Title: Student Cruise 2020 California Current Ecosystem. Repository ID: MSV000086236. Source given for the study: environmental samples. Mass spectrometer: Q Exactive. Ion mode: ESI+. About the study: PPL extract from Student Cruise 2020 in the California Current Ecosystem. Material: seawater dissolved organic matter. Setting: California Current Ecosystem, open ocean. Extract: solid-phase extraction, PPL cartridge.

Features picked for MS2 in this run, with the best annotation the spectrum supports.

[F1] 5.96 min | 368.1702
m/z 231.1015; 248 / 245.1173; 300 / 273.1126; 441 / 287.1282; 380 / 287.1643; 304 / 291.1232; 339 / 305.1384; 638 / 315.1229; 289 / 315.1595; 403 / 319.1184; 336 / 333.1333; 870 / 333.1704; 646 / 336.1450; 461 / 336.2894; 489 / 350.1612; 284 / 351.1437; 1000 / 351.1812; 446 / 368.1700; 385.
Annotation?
Composition C18H26NO7+; not identified further.
Peak assignments: 231.1015 C14H15O3+ (loss of C4H11NO4); 245.1173 C15H17O3+ (loss of C3H9NO4); 273.1126 C16H17O4+ (loss of C2H9NO3); 287.1282 C17H19O4+ (loss of CH7NO3); 291.1232 C16H19O5+ (loss of C2H7NO2); 305.1384 C17H21O5+ (loss of CH5NO2); 315.1229 C18H19O5+ (loss of 2 H2O + NH3); 319.1184 C17H19O6+ (loss of CH7NO); 333.1333 C18H21O6+ (loss of H2O + NH3); 336.1450 C17H22NO6+ (loss of CH4O); 350.1612 C18H24NO6+ (loss of H2O); 351.1437 C18H23O7+ (loss of NH3); 368.1700 precursor

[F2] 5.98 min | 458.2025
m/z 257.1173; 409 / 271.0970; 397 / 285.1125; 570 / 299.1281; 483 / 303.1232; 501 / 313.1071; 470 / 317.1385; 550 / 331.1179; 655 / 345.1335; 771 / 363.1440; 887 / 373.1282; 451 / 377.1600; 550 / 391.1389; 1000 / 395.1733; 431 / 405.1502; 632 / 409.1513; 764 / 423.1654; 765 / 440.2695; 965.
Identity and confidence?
Ion C21H32NO10+, likely [M+NH4]+ of C21H28O10; structure open.
Peak assignments: 299.1281 C18H19O4+ (loss of C3H13NO6); 313.1071 C18H17O5+ (loss of C3H15NO5); 317.1385 C18H21O5+ (loss of C3H11NO5); 331.1179 C18H19O6+ (loss of C3H13NO4); 345.1335 C19H21O6+ (loss of C2H11NO4); 363.1440 C19H23O7+ (loss of C2H9NO3); 373.1282 C20H21O7+ (loss of CH11NO3); 377.1600 C20H25O7+ (loss of CH7NO3); 391.1389 C20H23O8+ (loss of CH9NO2); 409.1513 C20H25O9+ (loss of CH7NO); 423.1654 C21H27O9+ (loss of H2O + NH3)

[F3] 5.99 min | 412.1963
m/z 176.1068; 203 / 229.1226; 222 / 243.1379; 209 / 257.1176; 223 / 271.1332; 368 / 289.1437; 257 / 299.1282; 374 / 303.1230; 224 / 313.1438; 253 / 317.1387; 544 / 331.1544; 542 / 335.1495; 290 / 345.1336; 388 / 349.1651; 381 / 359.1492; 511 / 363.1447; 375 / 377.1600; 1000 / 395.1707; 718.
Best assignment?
Composition C20H30NO8+; not identified further.
Peak assignments: 176.1068 C11H14NO+; 229.1226 C15H17O2+ (loss of C5H13NO6); 243.1379 C16H19O2+ (loss of C4H11NO6); 271.1332 C17H19O3+ (loss of C3H11NO5); 289.1437 C17H21O4+ (loss of C3H9NO4); 299.1282 C18H19O4+ (loss of C2H11NO4); 303.1230 C17H19O5+ (loss of C3H11NO3); 313.1438 C19H21O4+ (loss of CH9NO4); 317.1387 C18H21O5+ (loss of C2H9NO3); 331.1544 C19H23O5+ (loss of CH7NO3); 335.1495 C18H23O6+ (loss of C2H7NO2); 345.1336 C19H21O6+ (loss of CH9NO2); 349.1651 C19H25O6+ (loss of CH5NO2); 359.1492 C20H23O6+ (loss of 2 H2O + NH3); 363.1447 C19H23O7+ (loss of CH7NO); 377.1600 C20H25O7+ (loss of H2O + NH3); 395.1707 C20H27O8+ (loss of NH3)

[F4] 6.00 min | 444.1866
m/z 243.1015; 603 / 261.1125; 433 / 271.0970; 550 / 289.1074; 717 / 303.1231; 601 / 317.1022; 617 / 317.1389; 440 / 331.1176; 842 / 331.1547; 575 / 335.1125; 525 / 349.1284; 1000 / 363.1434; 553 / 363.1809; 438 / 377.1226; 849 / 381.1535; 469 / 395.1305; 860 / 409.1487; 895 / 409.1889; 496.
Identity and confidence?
Ion C20H30NO10+, likely [M+NH4]+ of C20H26O10; structure open.
Peak assignments: 243.1015 C15H15O3+; 261.1125 C15H17O4+ (loss of C5H13NO6); 303.1231 C17H19O5+ (loss of C3H11NO5); 317.1022 C17H17O6+ (loss of C3H13NO4); 317.1389 C18H21O5+ (loss of C2H9NO5); 331.1176 C18H19O6+ (loss of C2H11NO4); 331.1547 C19H23O5+ (loss of CH7NO5); 335.1125 C17H19O7+ (loss of C3H11NO3); 349.1284 C18H21O7+ (loss of C2H9NO3)

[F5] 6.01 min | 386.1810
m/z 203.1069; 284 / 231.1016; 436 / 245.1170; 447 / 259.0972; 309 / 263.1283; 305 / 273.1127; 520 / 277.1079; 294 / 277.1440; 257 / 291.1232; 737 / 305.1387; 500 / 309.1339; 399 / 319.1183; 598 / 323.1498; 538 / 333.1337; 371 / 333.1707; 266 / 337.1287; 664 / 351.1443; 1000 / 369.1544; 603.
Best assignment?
Ion C18H28NO8+, likely [M+NH4]+ of C18H24O8; structure open.
Peak assignments: 203.1069 C13H15O2+ (loss of C5H13NO6); 245.1170 C15H17O3+ (loss of C3H11NO5); 259.0972 C15H15O4+ (loss of C3H13NO4); 263.1283 C15H19O4+ (loss of C3H9NO4); 273.1127 C16H17O4+ (loss of C2H11NO4); 277.1079 C15H17O5+ (loss of C3H11NO3); 277.1440 C16H21O4+ (loss of C2H7NO4); 291.1232 C16H19O5+ (loss of C2H9NO3); 305.1387 C17H21O5+ (loss of CH7NO3); 309.1339 C16H21O6+ (loss of C2H7NO2); 319.1183 C17H19O6+ (loss of CH9NO2); 323.1498 C17H23O6+ (loss of CH5NO2); 333.1337 C18H21O6+ (loss of 2 H2O + NH3); 337.1287 C17H21O7+ (loss of CH7NO); 351.1443 C18H23O7+ (loss of H2O + NH3); 369.1544 C18H25O8+ (loss of NH3)

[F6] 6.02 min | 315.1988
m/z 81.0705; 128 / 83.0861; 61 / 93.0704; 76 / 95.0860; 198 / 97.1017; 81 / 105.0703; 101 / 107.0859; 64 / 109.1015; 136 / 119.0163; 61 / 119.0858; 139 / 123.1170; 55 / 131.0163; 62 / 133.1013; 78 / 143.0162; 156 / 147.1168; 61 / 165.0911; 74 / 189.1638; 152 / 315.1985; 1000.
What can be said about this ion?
The ion is best explained as C17H31O3S+.
Peak assignments: 81.0705 C6H9+; 83.0861 C6H11+; 93.0704 C7H9+; 95.0860 C7H11+; 97.1017 C7H13+; 105.0703 C8H9+; 107.0859 C8H11+; 109.1015 C8H13+; 119.0163 C4H7O2S+ (loss of C13H24O); 119.0858 C9H11+ (loss of C8H20O3S); 123.1170 C9H15+ (loss of C8H16O3S); 131.0163 C5H7O2S+ (loss of C12H24O); 133.1013 C10H13+ (loss of C7H18O3S); 143.0162 C6H7O2S+ (loss of C11H24O); 147.1168 C11H15+ (loss of C6H16O3S); 165.0911 C10H13O2+ (loss of C7H18OS); 189.1638 C14H21+ (loss of C3H10O3S); 315.1985 precursor

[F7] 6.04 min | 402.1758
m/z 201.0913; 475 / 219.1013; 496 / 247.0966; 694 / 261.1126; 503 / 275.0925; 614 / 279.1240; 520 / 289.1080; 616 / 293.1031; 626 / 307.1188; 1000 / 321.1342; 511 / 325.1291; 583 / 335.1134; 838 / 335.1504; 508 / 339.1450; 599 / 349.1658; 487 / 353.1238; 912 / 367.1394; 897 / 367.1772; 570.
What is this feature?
Ion C18H28NO9+, likely [M+NH4]+ of C18H24O9; structure open.
Peak assignments: 201.0913 C13H13O2+; 219.1013 C13H15O3+ (loss of C5H13NO6); 261.1126 C15H17O4+ (loss of C3H11NO5); 275.0925 C15H15O5+ (loss of C3H13NO4); 279.1240 C15H19O5+ (loss of C3H9NO4); 289.1080 C16H17O5+ (loss of C2H11NO4); 293.1031 C15H17O6+ (loss of C3H11NO3); 307.1188 C16H19O6+ (loss of C2H9NO3); 321.1342 C17H21O6+ (loss of CH7NO3); 325.1291 C16H21O7+ (loss of C2H7NO2); 335.1134 C17H19O7+ (loss of CH9NO2); 339.1450 C17H23O7+ (loss of CH5NO2); 353.1238 C17H21O8+ (loss of CH7NO); 367.1394 C18H23O8+ (loss of H2O + NH3)

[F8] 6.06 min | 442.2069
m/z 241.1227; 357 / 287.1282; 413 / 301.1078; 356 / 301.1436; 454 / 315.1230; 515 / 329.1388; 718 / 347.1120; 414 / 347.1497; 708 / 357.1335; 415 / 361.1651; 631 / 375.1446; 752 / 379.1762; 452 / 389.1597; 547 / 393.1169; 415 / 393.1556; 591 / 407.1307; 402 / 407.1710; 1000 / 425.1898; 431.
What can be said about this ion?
Ion C21H32NO9+, likely [M+NH4]+ of C21H28O9; structure open.
Peak assignments: 241.1227 C16H17O2+; 301.1436 C18H21O4+ (loss of C3H11NO5); 315.1230 C18H19O5+ (loss of C3H13NO4); 329.1388 C19H21O5+ (loss of C2H11NO4); 347.1497 C19H23O6+ (loss of C2H9NO3); 357.1335 C20H21O6+ (loss of CH11NO3); 361.1651 C20H25O6+ (loss of CH7NO3); 375.1446 C20H23O7+ (loss of CH9NO2); 379.1762 C20H27O7+ (loss of CH5NO2); 389.1597 C21H25O7+ (loss of 2 H2O + NH3); 393.1556 C20H25O8+ (loss of CH7NO); 407.1710 C21H27O8+ (loss of H2O + NH3)

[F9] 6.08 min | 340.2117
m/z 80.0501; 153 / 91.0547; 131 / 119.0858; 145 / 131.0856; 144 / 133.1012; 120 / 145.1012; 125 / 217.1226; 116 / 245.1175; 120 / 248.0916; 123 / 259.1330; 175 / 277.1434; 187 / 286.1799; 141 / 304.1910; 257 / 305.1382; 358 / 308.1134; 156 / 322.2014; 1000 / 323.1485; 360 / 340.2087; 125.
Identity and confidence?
Composition C18H30NO5+; not identified further.
Peak assignments: 80.0501 C5H6N+; 91.0547 C7H7+; 119.0858 C9H11+; 131.0856 C10H11+; 133.1012 C10H13+; 145.1012 C11H13+ (loss of C7H17NO5); 245.1175 C15H17O3+ (loss of C3H13NO2); 259.1330 C16H19O3+ (loss of C2H11NO2); 277.1434 C16H21O4+ (loss of C2H9NO); 304.1910 C18H26NO3+ (loss of 2 H2O); 322.2014 C18H28NO4+ (loss of H2O)

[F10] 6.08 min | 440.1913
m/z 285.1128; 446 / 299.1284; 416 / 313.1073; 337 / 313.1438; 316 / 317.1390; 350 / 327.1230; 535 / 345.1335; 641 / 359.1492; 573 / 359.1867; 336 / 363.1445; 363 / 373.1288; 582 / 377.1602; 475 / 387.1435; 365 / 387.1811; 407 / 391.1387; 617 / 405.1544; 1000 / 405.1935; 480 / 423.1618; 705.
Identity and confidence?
Ion C21H30NO9+, likely [M+NH4]+ of C21H26O9; structure open.
Peak assignments: 299.1284 C18H19O4+ (loss of C3H11NO5); 313.1073 C18H17O5+ (loss of C3H13NO4); 313.1438 C19H21O4+ (loss of C2H9NO5); 317.1390 C18H21O5+ (loss of C3H9NO4); 327.1230 C19H19O5+ (loss of C2H11NO4); 345.1335 C19H21O6+ (loss of C2H9NO3); 359.1492 C20H23O6+ (loss of CH7NO3); 363.1445 C19H23O7+ (loss of C2H7NO2); 373.1288 C20H21O7+ (loss of CH9NO2); 377.1602 C20H25O7+ (loss of CH5NO2); 391.1387 C20H23O8+ (loss of CH7NO); 405.1544 C21H25O8+ (loss of H2O + NH3)

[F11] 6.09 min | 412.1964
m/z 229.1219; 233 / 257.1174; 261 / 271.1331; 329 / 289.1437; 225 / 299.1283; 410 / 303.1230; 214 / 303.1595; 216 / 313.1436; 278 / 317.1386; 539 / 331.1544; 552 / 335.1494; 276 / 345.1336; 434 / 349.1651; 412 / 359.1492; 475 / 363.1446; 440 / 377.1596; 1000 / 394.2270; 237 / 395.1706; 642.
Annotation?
Ion C20H30NO8+, likely [M+NH4]+ of C20H26O8; structure open.
Peak assignments: 271.1331 C17H19O3+ (loss of C3H11NO5); 289.1437 C17H21O4+ (loss of C3H9NO4); 299.1283 C18H19O4+ (loss of C2H11NO4); 303.1230 C17H19O5+ (loss of C3H11NO3); 303.1595 C18H23O4+ (loss of C2H7NO4); 313.1436 C19H21O4+ (loss of CH9NO4); 317.1386 C18H21O5+ (loss of C2H9NO3); 331.1544 C19H23O5+ (loss of CH7NO3); 335.1494 C18H23O6+ (loss of C2H7NO2); 345.1336 C19H21O6+ (loss of CH9NO2); 349.1651 C19H25O6+ (loss of CH5NO2); 359.1492 C20H23O6+ (loss of 2 H2O + NH3); 363.1446 C19H23O7+ (loss of CH7NO); 377.1596 C20H25O7+ (loss of H2O + NH3); 395.1706 C20H27O8+ (loss of NH3)

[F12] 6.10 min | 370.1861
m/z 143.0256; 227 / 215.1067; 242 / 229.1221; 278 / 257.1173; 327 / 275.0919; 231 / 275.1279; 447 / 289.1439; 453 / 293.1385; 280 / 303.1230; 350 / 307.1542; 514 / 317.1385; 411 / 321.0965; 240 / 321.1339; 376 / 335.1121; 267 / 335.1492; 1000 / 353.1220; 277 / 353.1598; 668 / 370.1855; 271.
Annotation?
Ion C18H28NO7+, likely [M+NH4]+ of C18H24O7; structure open.
Peak assignments: 229.1221 C15H17O2+ (loss of C3H11NO5); 257.1173 C16H17O3+ (loss of C2H11NO4); 275.0919 C15H15O5+ (loss of C3H13NO2); 275.1279 C16H19O4+ (loss of C2H9NO3); 289.1439 C17H21O4+ (loss of CH7NO3); 293.1385 C16H21O5+ (loss of C2H7NO2); 303.1230 C17H19O5+ (loss of CH9NO2); 307.1542 C17H23O5+ (loss of CH5NO2); 317.1385 C18H21O5+ (loss of 2 H2O + NH3); 321.1339 C17H21O6+ (loss of CH7NO); 335.1492 C18H23O6+ (loss of H2O + NH3); 353.1598 C18H25O7+ (loss of NH3); 370.1855 precursor

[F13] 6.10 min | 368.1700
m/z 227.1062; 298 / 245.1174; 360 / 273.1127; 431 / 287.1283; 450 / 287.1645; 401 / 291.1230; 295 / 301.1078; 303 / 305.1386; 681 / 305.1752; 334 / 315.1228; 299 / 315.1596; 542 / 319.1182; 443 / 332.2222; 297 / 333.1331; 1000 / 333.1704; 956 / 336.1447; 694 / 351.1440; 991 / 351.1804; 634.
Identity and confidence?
Composition C18H26NO7+; not identified further.
Peak assignments: 245.1174 C15H17O3+ (loss of C3H9NO4); 273.1127 C16H17O4+ (loss of C2H9NO3); 287.1283 C17H19O4+ (loss of CH7NO3); 291.1230 C16H19O5+ (loss of C2H7NO2); 301.1078 C17H17O5+ (loss of CH9NO2); 305.1386 C17H21O5+ (loss of CH5NO2); 315.1228 C18H19O5+ (loss of 2 H2O + NH3); 319.1182 C17H19O6+ (loss of CH7NO); 333.1331 C18H21O6+ (loss of H2O + NH3); 336.1447 C17H22NO6+ (loss of CH4O); 351.1440 C18H23O7+ (loss of NH3)

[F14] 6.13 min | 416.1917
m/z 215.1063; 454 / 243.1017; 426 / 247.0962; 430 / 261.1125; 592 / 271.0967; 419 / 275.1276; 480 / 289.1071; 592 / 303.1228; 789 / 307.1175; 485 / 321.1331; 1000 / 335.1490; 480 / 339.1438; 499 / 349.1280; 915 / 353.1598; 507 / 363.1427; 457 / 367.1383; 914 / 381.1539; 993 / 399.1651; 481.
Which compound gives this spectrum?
Ion C19H30NO9+, likely [M+NH4]+ of C19H26O9; structure open.
Peak assignments: 215.1063 C14H15O2+; 271.0967 C16H15O4+ (loss of C3H15NO5); 275.1276 C16H19O4+ (loss of C3H11NO5); 289.1071 C16H17O5+ (loss of C3H13NO4); 303.1228 C17H19O5+ (loss of C2H11NO4); 307.1175 C16H19O6+ (loss of C3H11NO3); 321.1331 C17H21O6+ (loss of C2H9NO3); 335.1490 C18H23O6+ (loss of CH7NO3); 339.1438 C17H23O7+ (loss of C2H7NO2); 353.1598 C18H25O7+ (loss of CH5NO2); 399.1651 C19H27O9+ (loss of NH3)

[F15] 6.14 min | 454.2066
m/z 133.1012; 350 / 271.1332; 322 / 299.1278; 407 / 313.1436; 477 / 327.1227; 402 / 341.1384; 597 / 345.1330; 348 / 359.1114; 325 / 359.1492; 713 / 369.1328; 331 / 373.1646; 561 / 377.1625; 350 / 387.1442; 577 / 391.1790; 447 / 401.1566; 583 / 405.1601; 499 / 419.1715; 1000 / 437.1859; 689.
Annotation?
Composition C22H32NO9+; not identified further.
Peak assignments: 133.1012 C10H13+; 271.1332 C17H19O3+ (loss of C5H13NO6); 313.1436 C19H21O4+ (loss of C3H11NO5); 327.1227 C19H19O5+ (loss of C3H13NO4); 341.1384 C20H21O5+ (loss of C2H11NO4); 359.1492 C20H23O6+ (loss of C2H9NO3); 373.1646 C21H25O6+ (loss of CH7NO3); 387.1442 C21H23O7+ (loss of CH9NO2); 419.1715 C22H27O8+ (loss of H2O + NH3)

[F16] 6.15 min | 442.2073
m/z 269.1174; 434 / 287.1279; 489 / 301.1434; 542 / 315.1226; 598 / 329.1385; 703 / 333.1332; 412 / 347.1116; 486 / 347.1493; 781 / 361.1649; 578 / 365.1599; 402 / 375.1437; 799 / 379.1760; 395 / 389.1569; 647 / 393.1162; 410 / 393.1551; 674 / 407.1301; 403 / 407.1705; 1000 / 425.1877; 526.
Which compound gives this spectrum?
Ion C21H32NO9+, likely [M+NH4]+ of C21H28O9; structure open.
Peak assignments: 301.1434 C18H21O4+ (loss of C3H11NO5); 315.1226 C18H19O5+ (loss of C3H13NO4); 329.1385 C19H21O5+ (loss of C2H11NO4); 333.1332 C18H21O6+ (loss of C3H11NO3); 347.1493 C19H23O6+ (loss of C2H9NO3); 361.1649 C20H25O6+ (loss of CH7NO3); 365.1599 C19H25O7+ (loss of C2H7NO2); 375.1437 C20H23O7+ (loss of CH9NO2); 379.1760 C20H27O7+ (loss of CH5NO2); 393.1551 C20H25O8+ (loss of CH7NO); 407.1705 C21H27O8+ (loss of H2O + NH3)

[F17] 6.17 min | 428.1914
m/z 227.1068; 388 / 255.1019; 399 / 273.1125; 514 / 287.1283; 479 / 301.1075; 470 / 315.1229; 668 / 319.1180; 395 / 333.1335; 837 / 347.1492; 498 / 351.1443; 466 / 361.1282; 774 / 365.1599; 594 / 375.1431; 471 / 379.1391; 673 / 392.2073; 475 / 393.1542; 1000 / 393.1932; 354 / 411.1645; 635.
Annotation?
Ion C20H30NO9+, likely [M+NH4]+ of C20H26O9; structure open.
Peak assignments: 227.1068 C15H15O2+; 287.1283 C17H19O4+ (loss of C3H11NO5); 301.1075 C17H17O5+ (loss of C3H13NO4); 315.1229 C18H19O5+ (loss of C2H11NO4); 319.1180 C17H19O6+ (loss of C3H11NO3); 333.1335 C18H21O6+ (loss of C2H9NO3); 347.1492 C19H23O6+ (loss of CH7NO3); 351.1443 C18H23O7+ (loss of C2H7NO2); 361.1282 C19H21O7+ (loss of CH9NO2); 365.1599 C19H25O7+ (loss of CH5NO2); 379.1391 C19H23O8+ (loss of CH7NO); 393.1542 C20H25O8+ (loss of H2O + NH3)

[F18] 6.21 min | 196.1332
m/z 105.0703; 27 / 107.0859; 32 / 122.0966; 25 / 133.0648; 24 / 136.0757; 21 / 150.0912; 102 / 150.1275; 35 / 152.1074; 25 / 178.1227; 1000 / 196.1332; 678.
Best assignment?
Composition C11H18NO2+; not identified further.
Peak assignments: 150.0912 C9H12NO+ (loss of C2H6O); 178.1227 C11H16NO+ (loss of H2O); 196.1332 precursor

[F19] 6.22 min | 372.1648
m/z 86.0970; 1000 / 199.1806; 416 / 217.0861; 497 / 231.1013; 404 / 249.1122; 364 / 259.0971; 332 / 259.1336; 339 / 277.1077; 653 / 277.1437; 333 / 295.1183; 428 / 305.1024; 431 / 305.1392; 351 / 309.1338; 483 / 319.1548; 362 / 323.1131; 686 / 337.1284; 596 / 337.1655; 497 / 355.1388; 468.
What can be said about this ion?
Composition C17H26NO8+; not identified further.
Peak assignments: 231.1013 C14H15O3+ (loss of C3H11NO5); 249.1122 C14H17O4+ (loss of C3H9NO4); 259.0971 C15H15O4+ (loss of C2H11NO4); 259.1336 C16H19O3+ (loss of CH7NO5); 277.1077 C15H17O5+ (loss of C2H9NO3); 277.1437 C16H21O4+ (loss of CH5NO4); 295.1183 C15H19O6+ (loss of C2H7NO2); 305.1024 C16H17O6+ (loss of CH9NO2); 309.1338 C16H21O6+ (loss of CH5NO2); 323.1131 C16H19O7+ (loss of CH7NO); 337.1284 C17H21O7+ (loss of H2O + NH3); 355.1388 C17H23O8+ (loss of NH3)

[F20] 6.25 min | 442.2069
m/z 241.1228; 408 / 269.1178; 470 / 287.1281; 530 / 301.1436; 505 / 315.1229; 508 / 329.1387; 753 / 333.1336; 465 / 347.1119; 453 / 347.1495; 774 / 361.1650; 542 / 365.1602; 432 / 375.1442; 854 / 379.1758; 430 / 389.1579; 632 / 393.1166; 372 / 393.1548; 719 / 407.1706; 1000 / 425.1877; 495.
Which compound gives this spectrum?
Ion C21H32NO9+, likely [M+NH4]+ of C21H28O9; structure open.
Peak assignments: 241.1228 C16H17O2+; 301.1436 C18H21O4+ (loss of C3H11NO5); 315.1229 C18H19O5+ (loss of C3H13NO4); 329.1387 C19H21O5+ (loss of C2H11NO4); 333.1336 C18H21O6+ (loss of C3H11NO3); 347.1495 C19H23O6+ (loss of C2H9NO3); 361.1650 C20H25O6+ (loss of CH7NO3); 365.1602 C19H25O7+ (loss of C2H7NO2); 375.1442 C20H23O7+ (loss of CH9NO2); 379.1758 C20H27O7+ (loss of CH5NO2); 393.1548 C20H25O8+ (loss of CH7NO); 407.1706 C21H27O8+ (loss of H2O + NH3)

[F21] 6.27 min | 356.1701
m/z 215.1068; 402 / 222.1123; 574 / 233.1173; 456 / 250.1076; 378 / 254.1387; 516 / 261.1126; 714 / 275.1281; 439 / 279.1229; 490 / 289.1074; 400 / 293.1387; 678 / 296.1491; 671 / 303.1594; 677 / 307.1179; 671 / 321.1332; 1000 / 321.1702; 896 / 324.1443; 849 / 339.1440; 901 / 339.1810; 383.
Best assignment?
Composition C17H26NO7+; not identified further.
Peak assignments: 215.1068 C14H15O2+ (loss of C3H11NO5); 222.1123 C12H16NO3+ (loss of C5H10O4); 233.1173 C14H17O3+ (loss of C3H9NO4); 250.1076 C13H16NO4+ (loss of C4H10O3); 254.1387 C13H20NO4+ (loss of C4H6O3); 261.1126 C15H17O4+ (loss of C2H9NO3); 275.1281 C16H19O4+ (loss of CH7NO3); 279.1229 C15H19O5+ (loss of C2H7NO2); 289.1074 C16H17O5+ (loss of CH9NO2); 293.1387 C16H21O5+ (loss of CH5NO2); 296.1491 C15H22NO5+ (loss of C2H4O2); 307.1179 C16H19O6+ (loss of CH7NO); 321.1332 C17H21O6+ (loss of H2O + NH3); 324.1443 C16H22NO6+ (loss of CH4O); 339.1440 C17H23O7+ (loss of NH3)

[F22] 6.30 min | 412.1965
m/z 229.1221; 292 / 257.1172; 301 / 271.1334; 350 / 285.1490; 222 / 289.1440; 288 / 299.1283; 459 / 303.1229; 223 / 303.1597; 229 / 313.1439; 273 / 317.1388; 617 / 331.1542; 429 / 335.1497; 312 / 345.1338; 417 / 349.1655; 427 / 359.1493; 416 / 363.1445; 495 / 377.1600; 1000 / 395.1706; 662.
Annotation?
Ion C20H30NO8+, likely [M+NH4]+ of C20H26O8; structure open.
Peak assignments: 229.1221 C15H17O2+ (loss of C5H13NO6); 271.1334 C17H19O3+ (loss of C3H11NO5); 285.1490 C18H21O3+ (loss of C2H9NO5); 289.1440 C17H21O4+ (loss of C3H9NO4); 299.1283 C18H19O4+ (loss of C2H11NO4); 303.1229 C17H19O5+ (loss of C3H11NO3); 303.1597 C18H23O4+ (loss of C2H7NO4); 313.1439 C19H21O4+ (loss of CH9NO4); 317.1388 C18H21O5+ (loss of C2H9NO3); 331.1542 C19H23O5+ (loss of CH7NO3); 335.1497 C18H23O6+ (loss of C2H7NO2); 345.1338 C19H21O6+ (loss of CH9NO2); 349.1655 C19H25O6+ (loss of CH5NO2); 359.1493 C20H23O6+ (loss of 2 H2O + NH3); 363.1445 C19H23O7+ (loss of CH7NO); 377.1600 C20H25O7+ (loss of H2O + NH3); 395.1706 C20H27O8+ (loss of NH3)

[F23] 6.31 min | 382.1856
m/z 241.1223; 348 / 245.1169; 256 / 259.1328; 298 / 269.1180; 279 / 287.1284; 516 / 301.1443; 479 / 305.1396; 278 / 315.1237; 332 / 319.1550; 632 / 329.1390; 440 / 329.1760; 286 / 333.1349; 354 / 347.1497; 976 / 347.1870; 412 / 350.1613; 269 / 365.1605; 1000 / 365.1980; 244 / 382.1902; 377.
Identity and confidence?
Composition C19H28NO7+; not identified further.
Peak assignments: 241.1223 C16H17O2+ (loss of C3H11NO5); 245.1169 C15H17O3+ (loss of C4H11NO4); 259.1328 C16H19O3+ (loss of C3H9NO4); 269.1180 C17H17O3+ (loss of C2H11NO4); 287.1284 C17H19O4+ (loss of C2H9NO3); 301.1443 C18H21O4+ (loss of CH7NO3); 305.1396 C17H21O5+ (loss of C2H7NO2); 315.1237 C18H19O5+ (loss of CH9NO2); 319.1550 C18H23O5+ (loss of CH5NO2); 329.1390 C19H21O5+ (loss of 2 H2O + NH3); 333.1349 C18H21O6+ (loss of CH7NO); 347.1497 C19H23O6+ (loss of H2O + NH3); 350.1613 C18H24NO6+ (loss of CH4O); 365.1605 C19H25O7+ (loss of NH3); 382.1902 precursor

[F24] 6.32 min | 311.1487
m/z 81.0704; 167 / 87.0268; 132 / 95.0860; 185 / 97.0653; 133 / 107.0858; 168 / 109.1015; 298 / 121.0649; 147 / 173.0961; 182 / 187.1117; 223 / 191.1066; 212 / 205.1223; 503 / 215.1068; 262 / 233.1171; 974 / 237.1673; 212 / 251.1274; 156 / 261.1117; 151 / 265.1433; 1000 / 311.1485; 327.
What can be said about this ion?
Ion C16H23O6+, likely [M+H]+ of C16H22O6; structure open.
Peak assignments: 81.0704 C6H9+; 95.0860 C7H11+; 97.0653 C6H9O+; 107.0858 C8H11+; 109.1015 C8H13+; 121.0649 C8H9O+ (loss of C8H14O5); 173.0961 C12H13O+ (loss of C4H10O5); 187.1117 C13H15O+ (loss of C3H8O5); 191.1066 C12H15O2+ (loss of C4H8O4); 205.1223 C13H17O2+ (loss of C3H6O4); 215.1068 C14H15O2+ (loss of C2H8O4); 233.1171 C14H17O3+ (loss of C2H6O3); 265.1433 C15H21O4+ (loss of CH2O2); 311.1485 precursor

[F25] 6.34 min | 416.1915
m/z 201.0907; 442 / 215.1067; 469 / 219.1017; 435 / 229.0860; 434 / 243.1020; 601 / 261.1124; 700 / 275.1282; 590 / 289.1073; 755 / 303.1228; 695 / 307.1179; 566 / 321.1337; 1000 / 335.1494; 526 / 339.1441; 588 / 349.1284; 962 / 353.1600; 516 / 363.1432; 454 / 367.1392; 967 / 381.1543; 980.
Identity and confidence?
Composition C19H30NO9+; not identified further.
Peak assignments: 201.0907 C13H13O2+; 215.1067 C14H15O2+; 219.1017 C13H15O3+ (loss of C6H15NO6); 275.1282 C16H19O4+ (loss of C3H11NO5); 289.1073 C16H17O5+ (loss of C3H13NO4); 303.1228 C17H19O5+ (loss of C2H11NO4); 307.1179 C16H19O6+ (loss of C3H11NO3); 321.1337 C17H21O6+ (loss of C2H9NO3); 335.1494 C18H23O6+ (loss of CH7NO3); 339.1441 C17H23O7+ (loss of C2H7NO2); 349.1284 C18H21O7+ (loss of CH9NO2); 353.1600 C18H25O7+ (loss of CH5NO2); 367.1392 C18H23O8+ (loss of CH7NO); 381.1543 C19H25O8+ (loss of H2O + NH3)

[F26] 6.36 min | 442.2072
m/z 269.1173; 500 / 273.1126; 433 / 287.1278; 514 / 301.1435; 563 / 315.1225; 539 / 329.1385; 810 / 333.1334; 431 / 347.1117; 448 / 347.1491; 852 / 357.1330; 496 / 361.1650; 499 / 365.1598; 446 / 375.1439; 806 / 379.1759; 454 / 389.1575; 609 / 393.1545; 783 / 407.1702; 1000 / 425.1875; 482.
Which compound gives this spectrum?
Ion C21H32NO9+, likely [M+NH4]+ of C21H28O9; structure open.
Peak assignments: 301.1435 C18H21O4+ (loss of C3H11NO5); 329.1385 C19H21O5+ (loss of C2H11NO4); 333.1334 C18H21O6+ (loss of C3H11NO3); 347.1491 C19H23O6+ (loss of C2H9NO3); 361.1650 C20H25O6+ (loss of CH7NO3); 365.1598 C19H25O7+ (loss of C2H7NO2); 375.1439 C20H23O7+ (loss of CH9NO2); 379.1759 C20H27O7+ (loss of CH5NO2); 393.1545 C20H25O8+ (loss of CH7NO); 407.1702 C21H27O8+ (loss of H2O + NH3)

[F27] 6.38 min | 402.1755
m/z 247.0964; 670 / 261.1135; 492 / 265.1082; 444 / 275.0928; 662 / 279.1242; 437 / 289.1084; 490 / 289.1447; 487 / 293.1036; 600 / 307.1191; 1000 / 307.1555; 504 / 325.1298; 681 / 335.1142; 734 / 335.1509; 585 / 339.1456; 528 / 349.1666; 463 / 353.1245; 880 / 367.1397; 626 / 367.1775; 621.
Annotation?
Ion C18H28NO9+, likely [M+NH4]+ of C18H24O9; structure open.
Peak assignments: 261.1135 C15H17O4+ (loss of C3H11NO5); 265.1082 C14H17O5+ (loss of C4H11NO4); 275.0928 C15H15O5+ (loss of C3H13NO4); 279.1242 C15H19O5+ (loss of C3H9NO4); 289.1084 C16H17O5+ (loss of C2H11NO4); 289.1447 C17H21O4+ (loss of CH7NO5); 293.1036 C15H17O6+ (loss of C3H11NO3); 307.1191 C16H19O6+ (loss of C2H9NO3); 307.1555 C17H23O5+ (loss of CH5NO4); 325.1298 C16H21O7+ (loss of C2H7NO2); 335.1142 C17H19O7+ (loss of CH9NO2); 339.1456 C17H23O7+ (loss of CH5NO2); 353.1245 C17H21O8+ (loss of CH7NO); 367.1397 C18H23O8+ (loss of H2O + NH3)

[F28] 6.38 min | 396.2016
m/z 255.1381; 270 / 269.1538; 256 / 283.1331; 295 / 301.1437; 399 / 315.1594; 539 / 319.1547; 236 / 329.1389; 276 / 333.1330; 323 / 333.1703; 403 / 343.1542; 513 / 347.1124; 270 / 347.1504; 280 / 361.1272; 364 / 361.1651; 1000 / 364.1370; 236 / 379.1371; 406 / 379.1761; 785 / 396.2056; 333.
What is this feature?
Ion C20H30NO7+, likely [M+NH4]+ of C20H26O7; structure open.
Peak assignments: 255.1381 C17H19O2+ (loss of C3H11NO5); 269.1538 C18H21O2+ (loss of C2H9NO5); 283.1331 C18H19O3+ (loss of C2H11NO4); 301.1437 C18H21O4+ (loss of C2H9NO3); 315.1594 C19H23O4+ (loss of CH7NO3); 319.1547 C18H23O5+ (loss of C2H7NO2); 329.1389 C19H21O5+ (loss of CH9NO2); 333.1703 C19H25O5+ (loss of CH5NO2); 343.1542 C20H23O5+ (loss of 2 H2O + NH3); 347.1504 C19H23O6+ (loss of CH7NO); 361.1651 C20H25O6+ (loss of H2O + NH3); 379.1761 C20H27O7+ (loss of NH3); 396.2056 precursor

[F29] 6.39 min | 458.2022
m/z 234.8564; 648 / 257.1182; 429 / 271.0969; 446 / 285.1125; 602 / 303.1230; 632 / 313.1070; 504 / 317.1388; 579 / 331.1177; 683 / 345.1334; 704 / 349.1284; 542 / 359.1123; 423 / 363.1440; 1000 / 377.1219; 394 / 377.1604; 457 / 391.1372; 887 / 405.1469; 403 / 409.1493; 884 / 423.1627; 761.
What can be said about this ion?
Ion C21H32NO10+, likely [M+NH4]+ of C21H28O10; structure open.
Peak assignments: 313.1070 C18H17O5+ (loss of C3H15NO5); 317.1388 C18H21O5+ (loss of C3H11NO5); 331.1177 C18H19O6+ (loss of C3H13NO4); 345.1334 C19H21O6+ (loss of C2H11NO4); 349.1284 C18H21O7+ (loss of C3H11NO3); 363.1440 C19H23O7+ (loss of C2H9NO3); 377.1604 C20H25O7+ (loss of CH7NO3); 409.1493 C20H25O9+ (loss of CH7NO)
